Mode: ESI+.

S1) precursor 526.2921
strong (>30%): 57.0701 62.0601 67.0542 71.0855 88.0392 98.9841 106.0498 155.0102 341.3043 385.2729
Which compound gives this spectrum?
lysophosphatidylethanolamine; LPE 22:6; C27H44NO7P; [M+H]+. RT 7.3 min.
Peak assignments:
  385.2729 C25H37O3+ (C2H8NO4P lost)
  341.3043 C21H41O3+ (C6H4NO4P lost)
  155.0102 C3H8O5P+
  106.0498 C3H8NO3+
  98.9841 H4O4P+
  88.0392 C3H6NO2+
  71.0855 C5H11+
  67.0542 C5H7+
  62.0601 C2H8NO+
  57.0701 C4H9+

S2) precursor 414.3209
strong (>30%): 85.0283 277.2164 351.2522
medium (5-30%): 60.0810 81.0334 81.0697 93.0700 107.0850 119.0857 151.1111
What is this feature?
[M+H]+ of CAR 16:1;O, C23H43NO5 (rule-based lipid annotation). Only the carbons, unsaturation and extra oxygens of the chain are known. RT 7.3 min.
Peak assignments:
  351.2522 C21H35O4+ (C2H9NO lost)
  151.1111 C10H15O+
  119.0857 C9H11+
  107.0850 C8H11+
  93.0700 C7H9+
  85.0283 C4H5O2+
  81.0697 C6H9+
  81.0334 C5H5O+
  60.0810 C3H10N+

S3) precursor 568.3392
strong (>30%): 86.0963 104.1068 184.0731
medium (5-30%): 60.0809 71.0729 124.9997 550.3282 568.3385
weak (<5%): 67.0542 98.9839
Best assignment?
lysophosphatidylcholine; LPC 22:6; C30H50NO7P; [M+H]+. RT 7.3 min.
Peak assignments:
  568.3385 precursor
  550.3282 C30H49NO6P+ (H2O lost)
  184.0731 C5H15NO4P+
  124.9997 C2H6O4P+
  104.1068 C5H14NO+
  98.9839 H4O4P+
  86.0963 C5H12N+
  60.0809 C3H10N+

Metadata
Organism: Mus musculus
MS platform: Q Exactive
Study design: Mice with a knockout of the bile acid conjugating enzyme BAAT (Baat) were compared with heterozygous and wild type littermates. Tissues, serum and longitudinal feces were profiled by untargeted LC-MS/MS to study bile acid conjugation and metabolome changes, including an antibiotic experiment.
This injection: genotype: wild type; extract: 70% methanol; material: ileum
Title: BAAT knockout mouse metabolome
Keywords: Mouse, bile acid, BAAT
